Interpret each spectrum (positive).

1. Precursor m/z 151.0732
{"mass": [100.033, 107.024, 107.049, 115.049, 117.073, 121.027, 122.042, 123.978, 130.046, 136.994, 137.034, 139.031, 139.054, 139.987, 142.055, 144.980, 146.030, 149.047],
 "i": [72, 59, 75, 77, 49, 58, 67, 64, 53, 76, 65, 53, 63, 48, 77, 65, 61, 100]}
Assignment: Unassigned. RT = 107 s

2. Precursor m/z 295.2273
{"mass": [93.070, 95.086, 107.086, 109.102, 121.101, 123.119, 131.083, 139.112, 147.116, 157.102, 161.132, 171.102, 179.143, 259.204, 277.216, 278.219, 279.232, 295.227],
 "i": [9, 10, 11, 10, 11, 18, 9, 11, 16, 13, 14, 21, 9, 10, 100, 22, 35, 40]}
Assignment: Composition C18H31O3+; not identified further. RT = 321 s.
Peak assignments: 295.227 = C18H31O3+ precursor; 277.216 = C18H29O2+; 259.204 = C18H27O+; 179.143 = C12H19O+; 171.102 = C9H15O3+; 161.132 = C12H17+; 157.102 = C12H13+; 147.116 = C11H15+; 139.112 = C9H15O+; 121.101 = C9H13+; 109.102 = C8H13+; 107.086 = C8H11+; 95.086 = C7H11+; 93.070 = C7H9+

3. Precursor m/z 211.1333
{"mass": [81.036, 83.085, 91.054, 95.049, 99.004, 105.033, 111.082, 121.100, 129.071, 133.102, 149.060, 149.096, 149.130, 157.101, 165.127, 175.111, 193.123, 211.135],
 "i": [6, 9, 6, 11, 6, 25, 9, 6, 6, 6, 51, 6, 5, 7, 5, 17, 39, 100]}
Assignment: Composition C12H19O3+; not identified further. RT = 272 s.
Peak assignments: 211.135 = C12H19O3+ precursor; 193.123 = C12H17O2+; 175.111 = C12H15O+; 165.127 = C11H17O+; 157.101 = C12H13+; 149.096 = C10H13O+; 149.060 = C9H9O2+; 133.102 = C10H13+; 129.071 = C10H9+; 121.100 = C9H13+; 111.082 = C7H11O+; 105.033 = C7H5O+; 95.049 = C6H7O+; 91.054 = C7H7+; 83.085 = C6H11+

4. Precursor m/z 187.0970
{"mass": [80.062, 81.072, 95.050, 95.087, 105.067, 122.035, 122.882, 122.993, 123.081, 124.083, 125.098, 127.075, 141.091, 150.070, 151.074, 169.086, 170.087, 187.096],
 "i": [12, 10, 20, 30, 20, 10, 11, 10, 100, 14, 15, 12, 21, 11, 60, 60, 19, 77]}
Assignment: Composition C9H15O4+; not identified further. RT = 144 s.
Peak assignments: 187.096 = C9H15O4+ precursor; 169.086 = C9H13O3+; 151.074 = C9H11O2+; 141.091 = C8H13O2+; 127.075 = C7H11O2+; 123.081 = C8H11O+; 95.087 = C7H11+; 95.050 = C6H7O+

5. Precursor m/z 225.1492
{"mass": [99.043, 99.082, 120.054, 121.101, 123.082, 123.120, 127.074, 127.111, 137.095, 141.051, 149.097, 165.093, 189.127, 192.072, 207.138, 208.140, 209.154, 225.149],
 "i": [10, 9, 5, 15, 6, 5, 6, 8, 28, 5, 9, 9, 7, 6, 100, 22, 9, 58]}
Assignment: Ion C13H21O3+, likely [M+H]+ of C13H20O3; structure open. RT = 192 s.
Peak assignments: 225.149 = C13H21O3+ precursor; 207.138 = C13H19O2+; 189.127 = C13H17O+; 149.097 = C10H13O+; 137.095 = C9H13O+; 127.111 = C8H15O+; 127.074 = C7H11O2+; 121.101 = C9H13+; 99.043 = C5H7O2+

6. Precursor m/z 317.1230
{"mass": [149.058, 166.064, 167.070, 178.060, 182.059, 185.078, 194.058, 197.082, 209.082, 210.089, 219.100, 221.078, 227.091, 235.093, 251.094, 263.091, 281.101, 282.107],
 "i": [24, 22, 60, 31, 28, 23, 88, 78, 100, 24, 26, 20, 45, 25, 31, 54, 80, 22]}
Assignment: Ion C14H21O8+, likely [M+H]+ of C14H20O8; structure open. RT = 136 s.
Peak assignments: 281.101 = C14H17O6+; 263.091 = C14H15O5+; 251.094 = C13H15O5+; 227.091 = C11H15O5+; 219.100 = C13H15O3+; 209.082 = C11H13O4+; 197.082 = C10H13O4+; 167.070 = C9H11O3+

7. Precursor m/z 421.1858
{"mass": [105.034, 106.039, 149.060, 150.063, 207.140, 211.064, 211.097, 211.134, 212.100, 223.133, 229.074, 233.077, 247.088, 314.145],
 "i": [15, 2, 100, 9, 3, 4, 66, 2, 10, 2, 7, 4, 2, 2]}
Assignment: Composition C22H29O8+; not identified further. RT = 202 s.
Peak assignments: 211.097 = C11H15O4+; 149.060 = C9H9O2+; 105.034 = C7H5O+

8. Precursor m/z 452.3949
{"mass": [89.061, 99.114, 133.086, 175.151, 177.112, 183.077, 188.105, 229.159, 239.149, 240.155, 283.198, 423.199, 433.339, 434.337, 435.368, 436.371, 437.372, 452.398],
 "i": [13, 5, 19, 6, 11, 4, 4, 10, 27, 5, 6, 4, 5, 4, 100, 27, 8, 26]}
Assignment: Ion C24H54NO6+, likely [M+NH4]+ of C24H50O6; structure open. Likely class: Organooxygen compounds. RT = 422 s.
Peak assignments: 452.398 = C24H54NO6+ precursor; 435.368 = C24H51O6+; 239.149 = C10H23O6+
Structure candidates for C24H50O6 [M+NH4]+, most likely first: CCCCCCCCCCCCCCOCCOCCOCCOCCOCCO 52%; none of these 48%

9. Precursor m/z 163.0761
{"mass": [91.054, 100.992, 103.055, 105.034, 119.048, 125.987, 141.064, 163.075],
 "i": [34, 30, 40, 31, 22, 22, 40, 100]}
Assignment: Ion C10H11O2+, likely [M+H]+ of C10H10O2; structure open. RT = 352 s.
Peak assignments: 163.075 = C10H11O2+ precursor; 119.048 = C8H7O+; 105.034 = C7H5O+; 103.055 = C8H7+; 91.054 = C7H7+
Structure candidates for C10H10O2 [M+H]+, most likely first: Benzoylacetone, CC(=O)CC(=O)c1ccccc1 41%; 4-(2-methoxyethenyl)benzaldehyde, COC=Cc1ccc(C=O)cc1 6%; 2-methylidene-1-oxaspiro[4.5]deca-6,9-dien-8-one, C=C1CCC2(C=CC(=O)C=C2)O1 5%; 6-methoxy-4H-chromene, COc1ccc2c(c1)CC=CO2 3%; none of these 45%

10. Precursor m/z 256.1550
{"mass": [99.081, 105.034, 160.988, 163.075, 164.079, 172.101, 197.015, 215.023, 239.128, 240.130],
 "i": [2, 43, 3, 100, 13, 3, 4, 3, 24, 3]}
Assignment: Ion C13H22NO4+, likely [M+NH4]+ of C13H18O4; structure open. RT = 247 s.
Peak assignments: 239.128 = C13H19O4+; 163.075 = C10H11O2+; 105.034 = C7H5O+
Structure candidates for C13H18O4 [M+NH4]+, most likely first: 1-(2-hydroxypropoxy)propan-2-yl benzoate, CC(O)COCC(C)OC(=O)c1ccccc1 28%; 1-(1-hydroxypropan-2-yloxy)propan-2-yl benzoate, CC(CO)OCC(C)OC(=O)c1ccccc1 9%; 2-(2-hydroxypropoxy)propyl benzoate, CC(O)COC(C)COC(=O)c1ccccc1 7%; 2-(1-hydroxypropan-2-yloxy)propyl benzoate, CC(CO)OC(C)COC(=O)c1ccccc1 3%; none of these 53%

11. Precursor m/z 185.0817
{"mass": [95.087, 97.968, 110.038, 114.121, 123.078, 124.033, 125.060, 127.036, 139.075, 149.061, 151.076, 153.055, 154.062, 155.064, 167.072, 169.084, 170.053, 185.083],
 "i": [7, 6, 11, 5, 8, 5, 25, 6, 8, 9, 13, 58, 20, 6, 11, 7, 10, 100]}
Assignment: Composition C9H13O4+; not identified further. RT = 137 s.
Peak assignments: 185.083 = C9H13O4+ precursor; 153.055 = C8H9O3+; 149.061 = C9H9O2+; 139.075 = C8H11O2+; 125.060 = C7H9O2+; 95.087 = C7H11+
Structure candidates for C9H12O4 [M+H]+, most likely first: 3,4,5-Trimethoxyphenol, COc1cc(O)cc(OC)c1OC 32%; 2,3,5-trimethoxyphenol, COc1cc(O)c(OC)c(OC)c1 7%; 2,4,5-trimethoxyphenol, COc1cc(OC)c(OC)cc1O 7%; none of these 54%

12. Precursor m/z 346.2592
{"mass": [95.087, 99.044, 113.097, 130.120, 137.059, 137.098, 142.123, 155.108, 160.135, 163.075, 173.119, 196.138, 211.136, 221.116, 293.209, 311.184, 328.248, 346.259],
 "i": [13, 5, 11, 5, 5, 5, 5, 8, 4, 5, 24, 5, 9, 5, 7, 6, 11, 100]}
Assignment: Best ion formula, uncertain: C18H36NO5+. RT = 218 s.
Peak assignments: 346.259 = C18H36NO5+ precursor; 328.248 = C18H34NO4+; 293.209 = C18H29O3+; 173.119 = C9H17O3+; 163.075 = C10H11O2+; 155.108 = C9H15O2+; 142.123 = C8H16NO+; 137.059 = C8H9O2+; 113.097 = C7H13O+; 99.044 = C5H7O2+; 95.087 = C7H11+

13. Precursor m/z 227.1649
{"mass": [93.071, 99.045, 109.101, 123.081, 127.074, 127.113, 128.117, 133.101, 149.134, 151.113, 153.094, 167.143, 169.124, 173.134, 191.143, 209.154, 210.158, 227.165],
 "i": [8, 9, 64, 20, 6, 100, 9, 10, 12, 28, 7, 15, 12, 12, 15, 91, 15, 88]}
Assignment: Composition C13H23O3+; not identified further. RT = 181 s.
Peak assignments: 227.165 = C13H23O3+ precursor; 209.154 = C13H21O2+; 191.143 = C13H19O+; 173.134 = C13H17+; 169.124 = C10H17O2+; 167.143 = C11H19O+; 151.113 = C10H15O+; 149.134 = C11H17+; 133.101 = C10H13+; 127.113 = C8H15O+; 127.074 = C7H11O2+; 123.081 = C8H11O+; 109.101 = C8H13+; 99.045 = C5H7O2+; 93.071 = C7H9+

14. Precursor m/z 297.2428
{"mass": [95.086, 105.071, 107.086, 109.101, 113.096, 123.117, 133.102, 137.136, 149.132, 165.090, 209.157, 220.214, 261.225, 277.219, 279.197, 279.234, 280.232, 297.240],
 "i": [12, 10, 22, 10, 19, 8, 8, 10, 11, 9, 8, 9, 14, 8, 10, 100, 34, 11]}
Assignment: Composition C18H33O3+; not identified further. RT = 298 s.
Peak assignments: 297.240 = C18H33O3+ precursor; 279.234 = C18H31O2+; 149.132 = C11H17+; 133.102 = C10H13+; 123.117 = C9H15+; 113.096 = C7H13O+; 109.101 = C8H13+; 107.086 = C8H11+; 105.071 = C8H9+; 95.086 = C7H11+

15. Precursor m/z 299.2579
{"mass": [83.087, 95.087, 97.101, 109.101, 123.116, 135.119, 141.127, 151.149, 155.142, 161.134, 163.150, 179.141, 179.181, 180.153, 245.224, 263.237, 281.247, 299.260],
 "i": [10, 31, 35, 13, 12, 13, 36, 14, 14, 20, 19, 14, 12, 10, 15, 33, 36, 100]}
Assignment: Composition C18H35O3+; not identified further. RT = 340 s.
Peak assignments: 299.260 = C18H35O3+ precursor; 281.247 = C18H33O2+; 263.237 = C18H31O+; 179.181 = C13H23+; 163.150 = C12H19+; 161.134 = C12H17+; 155.142 = C10H19O+; 151.149 = C11H19+; 141.127 = C9H17O+; 123.116 = C9H15+; 109.101 = C8H13+; 97.101 = C7H13+; 83.087 = C6H11+

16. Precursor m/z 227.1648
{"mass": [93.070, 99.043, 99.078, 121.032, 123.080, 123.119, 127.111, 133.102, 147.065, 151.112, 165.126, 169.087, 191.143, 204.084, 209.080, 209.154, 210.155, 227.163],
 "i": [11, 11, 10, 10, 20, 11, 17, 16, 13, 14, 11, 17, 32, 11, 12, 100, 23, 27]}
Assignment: Composition C13H23O3+; not identified further. RT = 166 s.
Peak assignments: 227.163 = C13H23O3+ precursor; 209.154 = C13H21O2+; 191.143 = C13H19O+; 169.087 = C9H13O3+; 165.126 = C11H17O+; 151.112 = C10H15O+; 133.102 = C10H13+; 127.111 = C8H15O+; 123.080 = C8H11O+; 99.043 = C5H7O2+; 93.070 = C7H9+

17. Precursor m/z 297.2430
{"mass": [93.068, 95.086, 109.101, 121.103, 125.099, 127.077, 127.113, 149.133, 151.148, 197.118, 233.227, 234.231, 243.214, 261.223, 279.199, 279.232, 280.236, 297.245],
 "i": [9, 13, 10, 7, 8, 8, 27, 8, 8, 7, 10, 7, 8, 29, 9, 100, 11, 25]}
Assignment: Composition C18H33O3+; not identified further. RT = 303 s.
Peak assignments: 297.245 = C18H33O3+ precursor; 279.232 = C18H31O2+; 261.223 = C18H29O+; 233.227 = C17H29+; 197.118 = C11H17O3+; 151.148 = C11H19+; 149.133 = C11H17+; 127.113 = C8H15O+; 127.077 = C7H11O2+; 121.103 = C9H13+; 109.101 = C8H13+; 95.086 = C7H11+; 93.068 = C7H9+

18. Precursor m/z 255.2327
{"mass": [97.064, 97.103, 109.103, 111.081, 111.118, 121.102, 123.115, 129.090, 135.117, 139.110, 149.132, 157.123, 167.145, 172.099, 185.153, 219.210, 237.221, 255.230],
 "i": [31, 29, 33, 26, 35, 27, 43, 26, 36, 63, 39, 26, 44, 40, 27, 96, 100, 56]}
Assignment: Composition C16H31O2+; not identified further. RT = 350 s.
Peak assignments: 255.230 = C16H31O2+ precursor; 237.221 = C16H29O+; 219.210 = C16H27+; 185.153 = C11H21O2+; 167.145 = C11H19O+; 157.123 = C9H17O2+; 139.110 = C9H15O+; 135.117 = C10H15+; 129.090 = C7H13O2+; 121.102 = C9H13+; 111.118 = C8H15+; 111.081 = C7H11O+; 109.103 = C8H13+; 97.064 = C6H9O+

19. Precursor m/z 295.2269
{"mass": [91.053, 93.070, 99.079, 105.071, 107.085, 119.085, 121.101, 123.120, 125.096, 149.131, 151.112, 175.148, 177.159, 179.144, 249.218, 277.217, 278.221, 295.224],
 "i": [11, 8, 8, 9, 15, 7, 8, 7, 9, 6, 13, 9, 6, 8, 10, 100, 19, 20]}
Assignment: Composition C18H31O3+; not identified further. RT = 375 s.
Peak assignments: 295.224 = C18H31O3+ precursor; 277.217 = C18H29O2+; 179.144 = C12H19O+; 175.148 = C13H19+; 151.112 = C10H15O+; 149.131 = C11H17+; 125.096 = C8H13O+; 121.101 = C9H13+; 119.085 = C9H11+; 107.085 = C8H11+; 105.071 = C8H9+; 99.079 = C6H11O+; 93.070 = C7H9+; 91.053 = C7H7+

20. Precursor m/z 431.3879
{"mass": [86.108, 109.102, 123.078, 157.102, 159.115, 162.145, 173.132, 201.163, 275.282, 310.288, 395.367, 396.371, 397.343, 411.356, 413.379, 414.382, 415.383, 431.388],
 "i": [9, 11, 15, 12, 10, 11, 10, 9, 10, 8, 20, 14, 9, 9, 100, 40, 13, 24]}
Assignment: Composition C29H51O2+; not identified further. RT = 482 s.
Peak assignments: 431.388 = C29H51O2+ precursor; 413.379 = C29H49O+; 397.343 = C28H45O+; 395.367 = C29H47+; 201.163 = C15H21+; 173.132 = C13H17+; 157.102 = C12H13+; 109.102 = C8H13+

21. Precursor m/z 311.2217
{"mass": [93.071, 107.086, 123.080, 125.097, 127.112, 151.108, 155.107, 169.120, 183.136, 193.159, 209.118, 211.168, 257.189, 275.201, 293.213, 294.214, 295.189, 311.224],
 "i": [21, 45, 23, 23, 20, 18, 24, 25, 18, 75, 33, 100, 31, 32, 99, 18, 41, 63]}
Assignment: Composition C18H31O4+; not identified further. RT = 234 s.
Peak assignments: 311.224 = C18H31O4+ precursor; 295.189 = C17H27O4+; 293.213 = C18H29O3+; 275.201 = C18H27O2+; 257.189 = C18H25O+; 211.168 = C13H23O2+; 209.118 = C12H17O3+; 193.159 = C13H21O+; 183.136 = C11H19O2+; 155.107 = C9H15O2+; 127.112 = C8H15O+; 125.097 = C8H13O+; 123.080 = C8H11O+; 107.086 = C8H11+; 93.071 = C7H9+

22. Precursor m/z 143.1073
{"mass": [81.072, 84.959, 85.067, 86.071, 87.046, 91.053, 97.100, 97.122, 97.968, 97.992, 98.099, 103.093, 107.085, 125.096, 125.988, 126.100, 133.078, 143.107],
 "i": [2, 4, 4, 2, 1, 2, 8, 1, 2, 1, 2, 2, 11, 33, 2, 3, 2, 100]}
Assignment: Composition C8H15O2+; not identified further. RT = 94 s.
Peak assignments: 143.107 = C8H15O2+ precursor; 125.096 = C8H13O+; 107.085 = C8H11+; 97.100 = C7H13+; 91.053 = C7H7+
Structure candidates for C8H14O2 [M+H]+, most likely first: CCCC1CCCC(=O)O1 23%; 4,6-dimethyloxepan-2-one, CC1COC(=O)CC(C)C1 13%; 5,5-dimethyloxepan-2-one, CC1(C)CCOC(=O)CC1 5%; none of these 59%

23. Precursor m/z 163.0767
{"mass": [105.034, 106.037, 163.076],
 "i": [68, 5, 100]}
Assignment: Composition C10H11O2+; not identified further. RT = 370 s.
Peak assignments: 163.076 = C10H11O2+ precursor; 105.034 = C7H5O+
Structure candidates, most likely first: Allyl benzoate, C=CCOC(=O)c1ccccc1 as [M+H]+ 30%; Benzoylacetone, CC(=O)CC(=O)c1ccccc1 as [M+H]+ 11%; 3-hydroxypropyl benzoate, O=C(OCCCO)c1ccccc1 as [M+H-H2O]+ 6%; none of these 53%

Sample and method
Sample origin: Homo sapiens
MS platform: maXis (Bruker Daltonics maXis series)
Preparation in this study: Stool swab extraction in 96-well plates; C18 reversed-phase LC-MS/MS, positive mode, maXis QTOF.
Material: human stool
Data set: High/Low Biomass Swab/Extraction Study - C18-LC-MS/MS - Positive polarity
